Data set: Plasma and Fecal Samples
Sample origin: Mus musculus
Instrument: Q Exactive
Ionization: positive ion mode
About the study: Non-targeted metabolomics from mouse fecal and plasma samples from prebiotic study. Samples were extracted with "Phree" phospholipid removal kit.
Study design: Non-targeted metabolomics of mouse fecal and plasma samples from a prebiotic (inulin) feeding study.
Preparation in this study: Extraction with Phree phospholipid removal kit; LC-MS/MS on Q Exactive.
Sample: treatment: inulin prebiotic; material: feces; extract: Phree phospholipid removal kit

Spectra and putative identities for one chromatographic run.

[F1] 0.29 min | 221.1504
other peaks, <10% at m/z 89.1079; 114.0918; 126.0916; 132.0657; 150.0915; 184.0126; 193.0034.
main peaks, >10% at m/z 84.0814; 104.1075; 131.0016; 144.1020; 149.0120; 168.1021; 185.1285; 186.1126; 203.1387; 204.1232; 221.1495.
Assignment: Likely formula C9H20N2O4 ([M+H]+, ion C9H21N2O4+).
Ranked candidates for C9H20N2O4 [M+H]+: NCCCCNCC(=O)C(O)C(O)CO (in silico), p=0.08; 2-(4-aminobutylamino)oxane-3,4,5-triol, NCCCCNC1OCC(O)C(O)C1O, p=0.05; something else, p=0.87
Fragment ions: m/z 84.0814 C5H10N+; m/z 89.1079 C4H13N2+; m/z 104.1075 C5H14NO+; m/z 114.0918 C6H12NO+; m/z 126.0916 C7H12NO+ (loss of C2H9NO3); m/z 132.0657 C5H10NO3+ (loss of C4H11NO); m/z 144.1020 C7H14NO2+ (loss of C2H7NO2); m/z 150.0915 C9H12NO+ (loss of H9NO3); m/z 168.1021 C9H14NO2+ (loss of 2 H2O + NH3); m/z 185.1285 C9H17N2O2+ (loss of 2 H2O); m/z 186.1126 C9H16NO3+ (loss of H2O + NH3); m/z 203.1387 C9H19N2O3+ (loss of H2O); m/z 204.1232 C9H18NO4+ (loss of NH3); m/z 221.1495 C9H21N2O4+ (precursor)

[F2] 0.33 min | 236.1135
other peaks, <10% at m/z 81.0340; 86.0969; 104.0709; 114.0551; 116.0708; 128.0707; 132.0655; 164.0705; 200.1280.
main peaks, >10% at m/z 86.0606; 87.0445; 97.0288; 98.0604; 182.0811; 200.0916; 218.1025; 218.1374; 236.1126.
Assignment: Likely formula C9H17NO6 ([M+H]+, ion C9H18NO6+). Class: Carboxylic acids and derivatives.
Fragment ions: m/z 86.0606 C4H8NO+; m/z 86.0969 C5H12N+; m/z 87.0445 C4H7O2+; m/z 97.0288 C5H5O2+; m/z 98.0604 C5H8NO+; m/z 114.0551 C5H8NO2+; m/z 128.0707 C6H10NO2+; m/z 132.0655 C5H10NO3+; m/z 164.0705 C9H10NO2+ (loss of H8O4); m/z 182.0811 C9H12NO3+ (loss of 3 H2O); m/z 200.0916 C9H14NO4+ (loss of 2 H2O); m/z 218.1025 C9H16NO5+ (loss of H2O); m/z 236.1126 C9H18NO6+ (precursor)

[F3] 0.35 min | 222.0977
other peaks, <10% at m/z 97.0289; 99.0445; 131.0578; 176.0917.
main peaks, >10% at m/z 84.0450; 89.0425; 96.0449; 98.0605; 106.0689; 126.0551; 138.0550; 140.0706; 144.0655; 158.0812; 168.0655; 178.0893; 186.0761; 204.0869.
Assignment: [M+H]+ of C8H15NO6. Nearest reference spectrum N-acetylglucosamine, CC(=O)NC1C(O)OC(CO)C(O)C1O; the fit is partial, so an isomer is as likely. The isomer N-Acetyl-D-Mannosamine (CC(=O)NC(C=O)C(O)C(O)C(O)CO) fits about as well.
Fragment ions: m/z 84.0450 C4H6NO+; m/z 96.0449 C5H6NO+; m/z 97.0289 C5H5O2+; m/z 98.0605 C5H8NO+; m/z 99.0445 C5H7O2+; m/z 126.0551 C6H8NO2+ (loss of C2H8O4); m/z 138.0550 C7H8NO2+ (loss of CH8O4); m/z 140.0706 C7H10NO2+ (loss of CH6O4); m/z 144.0655 C6H10NO3+ (loss of C2H6O3); m/z 168.0655 C8H10NO3+ (loss of 3 H2O); m/z 186.0761 C8H12NO4+ (loss of 2 H2O); m/z 204.0869 C8H14NO5+ (loss of H2O)

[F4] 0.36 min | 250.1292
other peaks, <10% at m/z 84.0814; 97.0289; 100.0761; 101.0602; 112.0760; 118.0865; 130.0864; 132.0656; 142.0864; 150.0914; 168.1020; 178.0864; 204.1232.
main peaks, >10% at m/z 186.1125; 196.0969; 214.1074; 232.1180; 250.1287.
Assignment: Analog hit: a known compound | CC(CO)NC(C=O)C(O)C(O)C(O)CO | [M+H]+ | delta +12.0000 | +C. That gives C10H19NO6 ([M+H]+). The formula is firmer than the structure.
Fragment ions: m/z 84.0814 C5H10N+; m/z 97.0289 C5H5O2+; m/z 100.0761 C5H10NO+; m/z 112.0760 C6H10NO+; m/z 118.0865 C5H12NO2+; m/z 130.0864 C6H12NO2+; m/z 142.0864 C7H12NO2+; m/z 150.0914 C9H12NO+; m/z 168.1020 C9H14NO2+ (loss of CH6O4); m/z 178.0864 C10H12NO2+ (loss of H8O4); m/z 186.1125 C9H16NO3+ (loss of CH2O2 + H2O); m/z 196.0969 C10H14NO3+ (loss of 3 H2O); m/z 214.1074 C10H16NO4+ (loss of 2 H2O); m/z 232.1180 C10H18NO5+ (loss of H2O); m/z 250.1287 C10H20NO6+ (precursor)

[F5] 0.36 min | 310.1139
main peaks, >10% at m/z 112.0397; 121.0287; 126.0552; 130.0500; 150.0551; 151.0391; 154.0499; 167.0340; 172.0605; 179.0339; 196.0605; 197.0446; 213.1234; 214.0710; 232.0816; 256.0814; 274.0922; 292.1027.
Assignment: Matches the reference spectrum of N-acetylneuraminate. Formula C11H19NO9, ion [M+H]+, structure CC(=O)NC1C(O)CC(O)(C(=O)O)OC1C(O)C(O)CO. The spectrum does not separate it from Aceneuramic acid (CC(=O)NC(C(O)CC(=O)C(=O)O)C(O)C(O)C(O)CO). Class: Organic oxygen compounds > Organooxygen compounds.
Fragment ions: m/z 112.0397 C5H6NO2+; m/z 121.0287 C7H5O2+; m/z 126.0552 C6H8NO2+; m/z 130.0500 C5H8NO3+; m/z 150.0551 C8H8NO2+; m/z 151.0391 C8H7O3+; m/z 154.0499 C7H8NO3+; m/z 167.0340 C8H7O4+; m/z 172.0605 C7H10NO4+; m/z 179.0339 C9H7O4+; m/z 196.0605 C9H10NO4+; m/z 197.0446 C9H9O5+; m/z 214.0710 C9H12NO5+ (loss of C2H8O4); m/z 232.0816 C9H14NO6+ (loss of C2H6O3); m/z 256.0814 C11H14NO6+ (loss of 3 H2O); m/z 274.0922 C11H16NO7+ (loss of 2 H2O); m/z 292.1027 C11H18NO8+ (loss of H2O)
